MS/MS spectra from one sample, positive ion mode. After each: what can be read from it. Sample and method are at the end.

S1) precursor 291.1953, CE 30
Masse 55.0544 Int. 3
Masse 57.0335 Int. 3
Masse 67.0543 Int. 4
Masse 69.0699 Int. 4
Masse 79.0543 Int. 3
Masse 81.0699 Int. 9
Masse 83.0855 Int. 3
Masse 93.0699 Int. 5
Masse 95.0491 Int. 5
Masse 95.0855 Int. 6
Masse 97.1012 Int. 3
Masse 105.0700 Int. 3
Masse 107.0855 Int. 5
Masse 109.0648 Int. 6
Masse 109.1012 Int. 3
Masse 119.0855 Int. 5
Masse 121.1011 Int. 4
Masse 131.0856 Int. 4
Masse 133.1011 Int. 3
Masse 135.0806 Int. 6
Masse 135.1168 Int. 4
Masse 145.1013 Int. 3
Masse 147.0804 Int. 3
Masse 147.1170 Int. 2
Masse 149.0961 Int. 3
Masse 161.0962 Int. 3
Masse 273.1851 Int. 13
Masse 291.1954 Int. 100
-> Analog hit: FA 18:2;O3 | [M+H-2H2O]+ | delta -2.0157 | -H2. Ion formula C18H27O3+. The scaffold is a hypothesis. Observed at 4.2 min.
Annotated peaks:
55.0544 = C4H7+
67.0543 = C5H7+
69.0699 = C5H9+
79.0543 = C6H7+
81.0699 = C6H9+
83.0855 = C6H11+
93.0699 = C7H9+ loss of C11H18O3
95.0491 = C6H7O+ loss of C12H20O2
95.0855 = C7H11+ loss of C11H16O3
97.1012 = C7H13+ loss of C11H14O3
105.0700 = C8H9+ loss of C10H18O3
107.0855 = C8H11+ loss of C10H16O3
109.0648 = C7H9O+ loss of C11H18O2
109.1012 = C8H13+ loss of C10H14O3
119.0855 = C9H11+ loss of C9H16O3
121.1011 = C9H13+ loss of C9H14O3
131.0856 = C10H11+ loss of C8H16O3
133.1011 = C10H13+ loss of C8H14O3
135.0806 = C9H11O+ loss of C9H16O2
135.1168 = C10H15+ loss of C8H12O3
145.1013 = C11H13+ loss of C7H14O3
147.0804 = C10H11O+ loss of C8H16O2
147.1170 = C11H15+ loss of C7H12O3
149.0961 = C10H13O+ loss of C8H14O2
161.0962 = C11H13O+ loss of C7H14O2
273.1851 = C18H25O2+ loss of H2O
291.1954 = precursor

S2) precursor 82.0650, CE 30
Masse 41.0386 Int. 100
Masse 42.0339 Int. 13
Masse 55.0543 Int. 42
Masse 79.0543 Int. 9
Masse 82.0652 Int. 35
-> Composition C5H8N+; not identified further. Observed at 4.2 min.
Annotated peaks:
41.0386 = C3H5+ loss of C2H3N
42.0339 = C2H4N+ loss of C3H4
55.0543 = C4H7+ loss of HCN
82.0652 = precursor

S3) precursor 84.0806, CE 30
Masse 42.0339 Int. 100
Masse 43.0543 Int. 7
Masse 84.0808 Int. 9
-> Composition C5H10N+; not identified further. Observed at 4.2 min.
Annotated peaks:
42.0339 = C2H4N+ loss of C3H6
43.0543 = C3H7+ loss of C2H3N
84.0808 = precursor

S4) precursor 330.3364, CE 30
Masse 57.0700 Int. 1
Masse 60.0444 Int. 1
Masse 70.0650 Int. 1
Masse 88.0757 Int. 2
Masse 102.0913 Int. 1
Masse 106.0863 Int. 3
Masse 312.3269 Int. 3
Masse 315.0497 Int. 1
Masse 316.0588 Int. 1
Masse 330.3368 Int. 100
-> Composition C20H44NO2+; not identified further. Class: Fatty Acyls. Observed at 4.2 min.
Annotated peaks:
57.0700 = C4H9+
312.3269 = C20H42NO+ loss of H2O
330.3368 = precursor

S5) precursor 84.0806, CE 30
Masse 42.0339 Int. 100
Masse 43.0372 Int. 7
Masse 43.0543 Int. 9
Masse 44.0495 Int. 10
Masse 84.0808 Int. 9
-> Composition C5H10N+; not identified further. Class: Organonitrogen compounds. Observed at 4.2 min.
Annotated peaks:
42.0339 = C2H4N+ loss of C3H6
43.0543 = C3H7+ loss of C2H3N
44.0495 = C2H6N+ loss of C3H4
84.0808 = precursor

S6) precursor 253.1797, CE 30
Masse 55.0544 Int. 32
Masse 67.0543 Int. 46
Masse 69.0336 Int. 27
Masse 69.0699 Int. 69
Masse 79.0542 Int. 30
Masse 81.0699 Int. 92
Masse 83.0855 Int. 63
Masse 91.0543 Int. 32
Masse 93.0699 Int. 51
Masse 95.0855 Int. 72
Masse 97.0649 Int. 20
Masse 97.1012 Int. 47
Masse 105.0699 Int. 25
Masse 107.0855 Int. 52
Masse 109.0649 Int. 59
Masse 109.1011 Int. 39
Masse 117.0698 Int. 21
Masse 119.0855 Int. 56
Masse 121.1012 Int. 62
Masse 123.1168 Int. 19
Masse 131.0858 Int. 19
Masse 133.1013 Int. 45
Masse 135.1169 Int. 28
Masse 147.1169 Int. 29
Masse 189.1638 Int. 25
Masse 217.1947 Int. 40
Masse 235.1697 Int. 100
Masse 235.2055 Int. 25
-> Composition C15H25O3+; not identified further. Observed at 4.2 min.
Annotated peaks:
55.0544 = C4H7+ loss of C11H18O3
67.0543 = C5H7+ loss of C10H18O3
69.0336 = C4H5O+ loss of C11H20O2
69.0699 = C5H9+ loss of C10H16O3
79.0542 = C6H7+ loss of C9H18O3
81.0699 = C6H9+ loss of C9H16O3
83.0855 = C6H11+ loss of C9H14O3
91.0543 = C7H7+ loss of C8H18O3
93.0699 = C7H9+ loss of C8H16O3
95.0855 = C7H11+ loss of C8H14O3
97.0649 = C6H9O+ loss of C9H16O2
97.1012 = C7H13+ loss of C8H12O3
105.0699 = C8H9+ loss of C7H16O3
107.0855 = C8H11+ loss of C7H14O3
109.0649 = C7H9O+ loss of C8H16O2
109.1011 = C8H13+ loss of C7H12O3
117.0698 = C9H9+ loss of C6H16O3
119.0855 = C9H11+ loss of C6H14O3
121.1012 = C9H13+ loss of C6H12O3
123.1168 = C9H15+ loss of C6H10O3
131.0858 = C10H11+ loss of C5H14O3
133.1013 = C10H13+ loss of C5H12O3
135.1169 = C10H15+ loss of C5H10O3
147.1169 = C11H15+ loss of C4H10O3
189.1638 = C14H21+ loss of CH2O2 + H2O
235.1697 = C15H23O2+ loss of H2O

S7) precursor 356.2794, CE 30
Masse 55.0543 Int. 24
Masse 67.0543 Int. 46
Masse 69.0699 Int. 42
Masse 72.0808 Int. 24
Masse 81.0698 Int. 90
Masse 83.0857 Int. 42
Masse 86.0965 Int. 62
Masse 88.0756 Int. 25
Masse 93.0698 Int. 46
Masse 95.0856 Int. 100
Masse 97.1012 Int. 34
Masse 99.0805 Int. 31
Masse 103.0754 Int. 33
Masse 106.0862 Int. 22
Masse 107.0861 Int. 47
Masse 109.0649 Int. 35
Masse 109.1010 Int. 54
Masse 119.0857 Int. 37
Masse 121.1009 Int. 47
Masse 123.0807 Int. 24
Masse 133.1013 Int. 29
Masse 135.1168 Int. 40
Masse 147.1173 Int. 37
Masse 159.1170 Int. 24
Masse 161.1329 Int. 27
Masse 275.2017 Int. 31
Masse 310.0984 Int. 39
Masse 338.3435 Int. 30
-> Composition C20H38NO4+; not identified further. Observed at 4.2 min.
Annotated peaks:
55.0543 = C4H7+
67.0543 = C5H7+
69.0699 = C5H9+
81.0698 = C6H9+
83.0857 = C6H11+
93.0698 = C7H9+
95.0856 = C7H11+
97.1012 = C7H13+
99.0805 = C6H11O+
103.0754 = C5H11O2+
107.0861 = C8H11+
109.0649 = C7H9O+
109.1010 = C8H13+
119.0857 = C9H11+
121.1009 = C9H13+
123.0807 = C8H11O+
133.1013 = C10H13+
135.1168 = C10H15+
147.1173 = C11H15+
159.1170 = C12H15+ loss of C8H23NO4
161.1329 = C12H17+ loss of C8H21NO4

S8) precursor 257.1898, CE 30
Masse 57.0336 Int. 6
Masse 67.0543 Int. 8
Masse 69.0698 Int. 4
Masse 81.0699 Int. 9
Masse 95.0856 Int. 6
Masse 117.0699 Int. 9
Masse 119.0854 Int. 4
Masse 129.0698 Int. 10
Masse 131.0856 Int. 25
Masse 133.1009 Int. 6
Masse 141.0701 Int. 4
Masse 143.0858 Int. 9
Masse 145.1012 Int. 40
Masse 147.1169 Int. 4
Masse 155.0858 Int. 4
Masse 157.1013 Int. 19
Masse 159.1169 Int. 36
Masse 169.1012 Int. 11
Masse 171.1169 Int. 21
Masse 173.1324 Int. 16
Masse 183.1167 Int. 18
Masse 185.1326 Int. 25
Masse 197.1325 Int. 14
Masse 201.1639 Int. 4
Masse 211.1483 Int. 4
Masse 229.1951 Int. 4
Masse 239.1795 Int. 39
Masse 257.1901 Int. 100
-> Composition C18H25O+; not identified further. Observed at 4.2 min.
Annotated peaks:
57.0336 = C3H5O+
67.0543 = C5H7+ loss of C13H18O
69.0698 = C5H9+ loss of C13H16O
81.0699 = C6H9+ loss of C12H16O
95.0856 = C7H11+ loss of C11H14O
117.0699 = C9H9+ loss of C9H16O
119.0854 = C9H11+ loss of C9H14O
129.0698 = C10H9+ loss of C8H16O
131.0856 = C10H11+ loss of C8H14O
133.1009 = C10H13+ loss of C8H12O
141.0701 = C11H9+ loss of C7H16O
143.0858 = C11H11+ loss of C7H14O
145.1012 = C11H13+ loss of C7H12O
147.1169 = C11H15+ loss of C7H10O
155.0858 = C12H11+ loss of C6H14O
157.1013 = C12H13+ loss of C6H12O
159.1169 = C12H15+ loss of C6H10O
169.1012 = C13H13+ loss of C5H12O
171.1169 = C13H15+ loss of C5H10O
173.1324 = C13H17+ loss of C5H8O
183.1167 = C14H15+ loss of C4H10O
185.1326 = C14H17+ loss of C4H8O
197.1325 = C15H17+ loss of C3H8O
201.1639 = C15H21+ loss of C3H4O
211.1483 = C16H19+ loss of C2H6O
229.1951 = C17H25+ loss of CO
239.1795 = C18H23+ loss of H2O
257.1901 = precursor

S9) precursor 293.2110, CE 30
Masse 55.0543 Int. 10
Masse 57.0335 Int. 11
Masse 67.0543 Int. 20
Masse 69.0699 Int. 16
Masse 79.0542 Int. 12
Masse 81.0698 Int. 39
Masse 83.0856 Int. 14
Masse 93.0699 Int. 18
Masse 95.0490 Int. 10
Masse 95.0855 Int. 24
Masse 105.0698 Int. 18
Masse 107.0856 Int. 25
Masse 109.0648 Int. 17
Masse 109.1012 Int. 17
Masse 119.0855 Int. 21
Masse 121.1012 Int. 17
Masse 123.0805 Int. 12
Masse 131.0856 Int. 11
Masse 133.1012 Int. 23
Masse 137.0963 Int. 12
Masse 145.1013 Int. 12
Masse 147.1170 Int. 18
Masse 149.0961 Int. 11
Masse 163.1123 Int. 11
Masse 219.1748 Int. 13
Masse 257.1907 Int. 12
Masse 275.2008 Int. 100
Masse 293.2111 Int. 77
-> Composition C18H29O3+; not identified further. Observed at 4.2 min.
Annotated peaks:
55.0543 = C4H7+
57.0335 = C3H5O+
67.0543 = C5H7+
69.0699 = C5H9+
79.0542 = C6H7+
81.0698 = C6H9+
83.0856 = C6H11+
93.0699 = C7H9+
95.0490 = C6H7O+ loss of C12H22O2
95.0855 = C7H11+ loss of C11H18O3
105.0698 = C8H9+ loss of C10H20O3
107.0856 = C8H11+ loss of C10H18O3
109.0648 = C7H9O+ loss of C11H20O2
109.1012 = C8H13+ loss of C10H16O3
119.0855 = C9H11+ loss of C9H18O3
121.1012 = C9H13+ loss of C9H16O3
123.0805 = C8H11O+ loss of C10H18O2
131.0856 = C10H11+ loss of C8H18O3
133.1012 = C10H13+ loss of C8H16O3
137.0963 = C9H13O+ loss of C9H16O2
145.1013 = C11H13+ loss of C7H16O3
147.1170 = C11H15+ loss of C7H14O3
149.0961 = C10H13O+ loss of C8H16O2
163.1123 = C11H15O+ loss of C7H14O2
219.1748 = C15H23O+ loss of C3H6O2
257.1907 = C18H25O+ loss of 2 H2O
275.2008 = C18H27O2+ loss of H2O
293.2111 = precursor

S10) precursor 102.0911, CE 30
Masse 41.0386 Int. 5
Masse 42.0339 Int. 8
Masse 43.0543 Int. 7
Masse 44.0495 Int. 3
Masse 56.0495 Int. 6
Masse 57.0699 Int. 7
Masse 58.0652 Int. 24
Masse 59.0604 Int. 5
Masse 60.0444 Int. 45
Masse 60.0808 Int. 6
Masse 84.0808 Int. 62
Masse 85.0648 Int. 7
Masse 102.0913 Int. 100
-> Composition C5H12NO+; not identified further. Observed at 4.2 min.
Annotated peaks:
41.0386 = C3H5+ loss of C2H7NO
42.0339 = C2H4N+ loss of C3H8O
43.0543 = C3H7+ loss of C2H5NO
44.0495 = C2H6N+ loss of C3H6O
56.0495 = C3H6N+ loss of C2H6O
57.0699 = C4H9+ loss of CH3NO
58.0652 = C3H8N+ loss of C2H4O
60.0444 = C2H6NO+ loss of C3H6
60.0808 = C3H10N+ loss of C2H2O
84.0808 = C5H10N+ loss of H2O
85.0648 = C5H9O+ loss of NH3
102.0913 = precursor

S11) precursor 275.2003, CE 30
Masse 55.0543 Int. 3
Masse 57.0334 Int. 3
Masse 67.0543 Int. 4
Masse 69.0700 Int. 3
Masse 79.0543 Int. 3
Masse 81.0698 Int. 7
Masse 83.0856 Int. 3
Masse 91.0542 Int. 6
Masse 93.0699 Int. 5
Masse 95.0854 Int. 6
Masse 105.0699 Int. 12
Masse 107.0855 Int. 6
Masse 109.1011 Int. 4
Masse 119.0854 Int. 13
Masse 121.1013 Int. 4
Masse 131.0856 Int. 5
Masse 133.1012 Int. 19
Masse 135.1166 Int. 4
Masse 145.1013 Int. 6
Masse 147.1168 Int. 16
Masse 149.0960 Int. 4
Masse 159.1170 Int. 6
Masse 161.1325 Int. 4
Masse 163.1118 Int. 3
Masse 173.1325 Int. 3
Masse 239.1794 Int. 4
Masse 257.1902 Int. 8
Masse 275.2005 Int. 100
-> Composition C18H27O2+; not identified further. Class: Fatty Acyls. Observed at 4.2 min.
Annotated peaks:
55.0543 = C4H7+
57.0334 = C3H5O+
67.0543 = C5H7+
69.0700 = C5H9+
79.0543 = C6H7+ loss of C12H20O2
81.0698 = C6H9+ loss of C12H18O2
83.0856 = C6H11+ loss of C12H16O2
91.0542 = C7H7+ loss of C11H20O2
93.0699 = C7H9+ loss of C11H18O2
95.0854 = C7H11+ loss of C11H16O2
105.0699 = C8H9+ loss of C10H18O2
107.0855 = C8H11+ loss of C10H16O2
109.1011 = C8H13+ loss of C10H14O2
119.0854 = C9H11+ loss of C9H16O2
121.1013 = C9H13+ loss of C9H14O2
131.0856 = C10H11+ loss of C8H16O2
133.1012 = C10H13+ loss of C8H14O2
135.1166 = C10H15+ loss of C8H12O2
145.1013 = C11H13+ loss of C7H14O2
147.1168 = C11H15+ loss of C7H12O2
149.0960 = C10H13O+ loss of C8H14O
159.1170 = C12H15+ loss of C6H12O2
161.1325 = C12H17+ loss of C6H10O2
163.1118 = C11H15O+ loss of C7H12O
173.1325 = C13H17+ loss of C5H10O2
239.1794 = C18H23+ loss of 2 H2O
257.1902 = C18H25O+ loss of H2O
275.2005 = precursor

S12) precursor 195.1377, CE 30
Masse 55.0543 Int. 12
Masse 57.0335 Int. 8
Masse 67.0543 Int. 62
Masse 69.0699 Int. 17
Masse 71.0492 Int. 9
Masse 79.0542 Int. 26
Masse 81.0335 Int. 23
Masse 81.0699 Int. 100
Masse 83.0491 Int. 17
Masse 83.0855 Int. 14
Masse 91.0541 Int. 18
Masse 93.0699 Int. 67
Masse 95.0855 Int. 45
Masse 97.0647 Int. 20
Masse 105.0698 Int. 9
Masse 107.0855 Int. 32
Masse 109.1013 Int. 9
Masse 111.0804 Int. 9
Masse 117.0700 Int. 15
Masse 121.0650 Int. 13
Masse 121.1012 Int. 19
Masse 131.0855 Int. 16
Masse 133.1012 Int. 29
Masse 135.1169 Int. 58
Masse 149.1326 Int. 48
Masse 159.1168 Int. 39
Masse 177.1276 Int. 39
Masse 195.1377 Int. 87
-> Composition C12H19O2+; not identified further. May be an in-source fragment. Observed at 4.2 min.
Annotated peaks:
55.0543 = C4H7+ loss of C8H12O2
57.0335 = C3H5O+ loss of C9H14O
67.0543 = C5H7+ loss of C7H12O2
69.0699 = C5H9+ loss of C7H10O2
71.0492 = C4H7O+ loss of C8H12O
79.0542 = C6H7+ loss of C6H12O2
81.0335 = C5H5O+ loss of C7H14O
81.0699 = C6H9+ loss of C6H10O2
83.0491 = C5H7O+ loss of C7H12O
83.0855 = C6H11+ loss of C6H8O2
91.0541 = C7H7+ loss of C5H12O2
93.0699 = C7H9+ loss of C5H10O2
95.0855 = C7H11+ loss of C5H8O2
97.0647 = C6H9O+ loss of C6H10O
105.0698 = C8H9+ loss of C4H10O2
107.0855 = C8H11+ loss of C4H8O2
109.1013 = C8H13+ loss of C4H6O2
111.0804 = C7H11O+ loss of C5H8O
117.0700 = C9H9+ loss of C3H10O2
121.0650 = C8H9O+ loss of C4H10O
121.1012 = C9H13+ loss of C3H6O2
131.0855 = C10H11+ loss of C2H8O2
133.1012 = C10H13+ loss of C2H6O2
135.1169 = C10H15+ loss of C2H4O2
149.1326 = C11H17+ loss of CH2O2
159.1168 = C12H15+ loss of 2 H2O
177.1276 = C12H17O+ loss of H2O
195.1377 = precursor

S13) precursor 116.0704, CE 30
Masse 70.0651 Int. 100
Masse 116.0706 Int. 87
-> C5H9NO2, seen as [M+H]+; assigned to Proline, O=C(O)C1CCCN1. Class: Carboxylic acids and derivatives. Observed at 4.2 min.
Candidates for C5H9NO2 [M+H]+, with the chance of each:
Proline, O=C(O)C1CCCN1 0.92
something else 0.08
Annotated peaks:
70.0651 = C4H8N+ pyrrolinium (proline/pyrrolidine immonium)
116.0706 = precursor

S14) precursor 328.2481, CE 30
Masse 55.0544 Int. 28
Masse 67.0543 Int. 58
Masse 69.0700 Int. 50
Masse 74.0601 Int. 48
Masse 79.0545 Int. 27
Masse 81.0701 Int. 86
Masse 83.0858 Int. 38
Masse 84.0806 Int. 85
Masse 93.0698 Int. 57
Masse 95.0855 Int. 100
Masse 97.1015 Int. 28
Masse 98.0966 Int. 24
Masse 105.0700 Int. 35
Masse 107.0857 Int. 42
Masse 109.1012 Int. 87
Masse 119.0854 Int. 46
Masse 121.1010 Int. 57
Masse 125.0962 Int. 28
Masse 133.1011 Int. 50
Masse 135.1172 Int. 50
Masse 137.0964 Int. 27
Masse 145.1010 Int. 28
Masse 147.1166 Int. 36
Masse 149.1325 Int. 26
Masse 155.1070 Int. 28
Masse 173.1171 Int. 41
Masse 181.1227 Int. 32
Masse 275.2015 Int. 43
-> Composition C18H34NO4+; not identified further. Observed at 4.2 min.
Annotated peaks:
55.0544 = C4H7+
67.0543 = C5H7+
69.0700 = C5H9+
79.0545 = C6H7+
81.0701 = C6H9+
83.0858 = C6H11+
93.0698 = C7H9+
95.0855 = C7H11+
97.1015 = C7H13+
105.0700 = C8H9+
107.0857 = C8H11+
109.1012 = C8H13+
119.0854 = C9H11+
121.1010 = C9H13+
125.0962 = C8H13O+
133.1011 = C10H13+ loss of C8H21NO4
135.1172 = C10H15+ loss of C8H19NO4
137.0964 = C9H13O+ loss of C9H21NO3
145.1010 = C11H13+ loss of C7H21NO4
147.1166 = C11H15+ loss of C7H19NO4
149.1325 = C11H17+ loss of C7H17NO4
155.1070 = C9H15O2+ loss of C9H19NO2
173.1171 = C9H17O3+ loss of C9H17NO
181.1227 = C11H17O2+ loss of C7H17NO2
275.2015 = C18H27O2+ loss of 2 H2O + NH3

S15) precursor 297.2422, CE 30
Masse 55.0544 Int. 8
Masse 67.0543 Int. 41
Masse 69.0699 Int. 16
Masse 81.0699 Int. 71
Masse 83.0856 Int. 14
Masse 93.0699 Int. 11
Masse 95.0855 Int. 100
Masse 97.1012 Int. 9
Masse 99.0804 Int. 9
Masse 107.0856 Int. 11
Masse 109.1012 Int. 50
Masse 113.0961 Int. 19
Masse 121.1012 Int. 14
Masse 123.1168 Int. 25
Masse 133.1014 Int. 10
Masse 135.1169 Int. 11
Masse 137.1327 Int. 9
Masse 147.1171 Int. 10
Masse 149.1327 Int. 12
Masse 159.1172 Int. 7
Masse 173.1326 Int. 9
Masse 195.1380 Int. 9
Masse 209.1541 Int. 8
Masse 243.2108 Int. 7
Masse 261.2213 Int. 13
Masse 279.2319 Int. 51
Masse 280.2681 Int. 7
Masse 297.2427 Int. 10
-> Composition C18H33O3+; not identified further. Observed at 4.2 min.
Annotated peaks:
55.0544 = C4H7+
67.0543 = C5H7+
69.0699 = C5H9+
81.0699 = C6H9+
83.0856 = C6H11+
93.0699 = C7H9+
95.0855 = C7H11+
97.1012 = C7H13+
99.0804 = C6H11O+ loss of C12H22O2
107.0856 = C8H11+ loss of C10H22O3
109.1012 = C8H13+ loss of C10H20O3
113.0961 = C7H13O+ loss of C11H20O2
121.1012 = C9H13+ loss of C9H20O3
123.1168 = C9H15+ loss of C9H18O3
133.1014 = C10H13+ loss of C8H20O3
135.1169 = C10H15+ loss of C8H18O3
137.1327 = C10H17+ loss of C8H16O3
147.1171 = C11H15+ loss of C7H18O3
149.1327 = C11H17+ loss of C7H16O3
159.1172 = C12H15+ loss of C6H18O3
195.1380 = C12H19O2+ loss of C6H14O
209.1541 = C13H21O2+ loss of C5H12O
243.2108 = C18H27+ loss of 3 H2O
261.2213 = C18H29O+ loss of 2 H2O
279.2319 = C18H31O2+ loss of H2O
297.2427 = precursor

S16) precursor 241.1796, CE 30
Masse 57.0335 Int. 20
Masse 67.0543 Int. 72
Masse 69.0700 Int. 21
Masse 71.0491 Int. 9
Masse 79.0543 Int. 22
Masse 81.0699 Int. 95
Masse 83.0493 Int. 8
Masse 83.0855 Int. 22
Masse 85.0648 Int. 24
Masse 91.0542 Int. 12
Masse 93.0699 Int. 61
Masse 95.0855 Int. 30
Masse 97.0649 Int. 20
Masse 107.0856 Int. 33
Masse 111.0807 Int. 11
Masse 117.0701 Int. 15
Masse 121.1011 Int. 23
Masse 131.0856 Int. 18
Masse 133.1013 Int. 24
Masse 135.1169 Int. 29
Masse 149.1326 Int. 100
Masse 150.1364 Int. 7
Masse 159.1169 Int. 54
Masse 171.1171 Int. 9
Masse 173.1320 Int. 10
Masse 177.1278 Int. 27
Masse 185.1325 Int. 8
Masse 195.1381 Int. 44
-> Composition C14H25O3+; not identified further. Observed at 4.2 min.
Annotated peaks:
57.0335 = C3H5O+ loss of C11H20O2
67.0543 = C5H7+ loss of C9H18O3
69.0700 = C5H9+ loss of C9H16O3
71.0491 = C4H7O+ loss of C10H18O2
79.0543 = C6H7+ loss of C8H18O3
81.0699 = C6H9+ loss of C8H16O3
83.0493 = C5H7O+ loss of C9H18O2
83.0855 = C6H11+ loss of C8H14O3
85.0648 = C5H9O+ loss of C9H16O2
91.0542 = C7H7+ loss of C7H18O3
93.0699 = C7H9+ loss of C7H16O3
95.0855 = C7H11+ loss of C7H14O3
97.0649 = C6H9O+ loss of C8H16O2
107.0856 = C8H11+ loss of C6H14O3
111.0807 = C7H11O+ loss of C7H14O2
117.0701 = C9H9+ loss of C5H16O3
121.1011 = C9H13+ loss of C5H12O3
131.0856 = C10H11+ loss of C4H14O3
135.1169 = C10H15+ loss of C4H10O3
149.1326 = C11H17+ loss of C3H8O3
159.1169 = C12H15+ loss of C2H10O3
171.1171 = C13H15+ loss of CH10O3
173.1320 = C13H17+ loss of CH8O3
177.1278 = C12H17O+ loss of C2H8O2
195.1381 = C12H19O2+ loss of C2H6O

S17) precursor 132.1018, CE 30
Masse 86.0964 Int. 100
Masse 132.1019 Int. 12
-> Composition C6H14NO2+; not identified further. Class: Carboxylic acids and derivatives. Observed at 4.3 min.
Annotated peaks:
86.0964 = C5H12N+ loss of CH2O2
132.1019 = precursor

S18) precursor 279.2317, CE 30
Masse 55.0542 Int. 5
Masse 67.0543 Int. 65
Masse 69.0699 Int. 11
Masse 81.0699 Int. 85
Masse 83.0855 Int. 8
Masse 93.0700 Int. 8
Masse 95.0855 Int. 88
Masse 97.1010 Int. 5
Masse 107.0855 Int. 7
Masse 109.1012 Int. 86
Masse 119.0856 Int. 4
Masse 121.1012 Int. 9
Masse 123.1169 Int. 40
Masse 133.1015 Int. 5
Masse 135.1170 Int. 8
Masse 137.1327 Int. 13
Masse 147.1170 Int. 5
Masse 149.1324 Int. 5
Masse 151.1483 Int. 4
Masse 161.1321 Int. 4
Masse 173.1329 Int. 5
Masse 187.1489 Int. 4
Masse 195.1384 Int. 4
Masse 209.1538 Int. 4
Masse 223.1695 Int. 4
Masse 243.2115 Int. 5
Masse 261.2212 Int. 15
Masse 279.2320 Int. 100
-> Composition C18H31O2+; not identified further. Class: Fatty Acyls. Observed at 4.3 min.
Annotated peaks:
55.0542 = C4H7+
67.0543 = C5H7+
69.0699 = C5H9+
81.0699 = C6H9+ loss of C12H22O2
83.0855 = C6H11+ loss of C12H20O2
93.0700 = C7H9+ loss of C11H22O2
95.0855 = C7H11+ loss of C11H20O2
97.1010 = C7H13+ loss of C11H18O2
107.0855 = C8H11+ loss of C10H20O2
109.1012 = C8H13+ loss of C10H18O2
119.0856 = C9H11+ loss of C9H20O2
121.1012 = C9H13+ loss of C9H18O2
123.1169 = C9H15+ loss of C9H16O2
133.1015 = C10H13+ loss of C8H18O2
135.1170 = C10H15+ loss of C8H16O2
137.1327 = C10H17+ loss of C8H14O2
147.1170 = C11H15+ loss of C7H16O2
149.1324 = C11H17+ loss of C7H14O2
151.1483 = C11H19+ loss of C7H12O2
161.1321 = C12H17+ loss of C6H14O2
195.1384 = C12H19O2+ loss of C6H12
209.1538 = C13H21O2+ loss of C5H10
223.1695 = C14H23O2+ loss of C4H8
243.2115 = C18H27+ loss of 2 H2O
261.2212 = C18H29O+ loss of H2O
279.2320 = precursor

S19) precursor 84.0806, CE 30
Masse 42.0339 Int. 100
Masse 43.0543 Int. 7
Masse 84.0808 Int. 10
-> Composition C5H10N+; not identified further. Class: Organonitrogen compounds. Observed at 4.3 min.
Annotated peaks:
42.0339 = C2H4N+ loss of C3H6
43.0543 = C3H7+ loss of C2H3N
84.0808 = precursor

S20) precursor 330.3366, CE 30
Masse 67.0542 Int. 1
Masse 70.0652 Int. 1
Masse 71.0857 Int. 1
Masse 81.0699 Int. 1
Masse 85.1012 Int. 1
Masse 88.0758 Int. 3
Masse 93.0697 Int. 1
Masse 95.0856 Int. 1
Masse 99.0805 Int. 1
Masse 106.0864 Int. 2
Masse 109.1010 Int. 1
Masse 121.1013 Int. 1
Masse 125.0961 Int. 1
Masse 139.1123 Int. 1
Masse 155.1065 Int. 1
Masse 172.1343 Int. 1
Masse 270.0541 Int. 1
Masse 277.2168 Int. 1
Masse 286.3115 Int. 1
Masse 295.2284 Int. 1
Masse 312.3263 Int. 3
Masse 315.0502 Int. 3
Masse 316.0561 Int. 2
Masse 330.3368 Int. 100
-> Composition C20H44NO2+; not identified further. Observed at 4.3 min.
Annotated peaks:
67.0542 = C5H7+
71.0857 = C5H11+
81.0699 = C6H9+
85.1012 = C6H13+
93.0697 = C7H9+
95.0856 = C7H11+
99.0805 = C6H11O+
109.1010 = C8H13+
121.1013 = C9H13+
125.0961 = C8H13O+
139.1123 = C9H15O+ loss of C11H29NO
286.3115 = C18H40NO+ loss of C2H4O
312.3263 = C20H42NO+ loss of H2O
330.3368 = precursor

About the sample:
Species: Medicago sativa (alfalfa silage)
Instrument: Thermo Orbitrap Exploris 120
Method: positive mode
Treatment: Lactiplantibacillus plantarum BX62 inoculation
Material: alfalfa silage
Sample metadata: factor: BX62 inoculation; sample source: BX62 Silage; chromatography: Reversed phase; Phenomenex Kinetex HILIC (50 x 2.1 mm, 2.6 μm)
Project: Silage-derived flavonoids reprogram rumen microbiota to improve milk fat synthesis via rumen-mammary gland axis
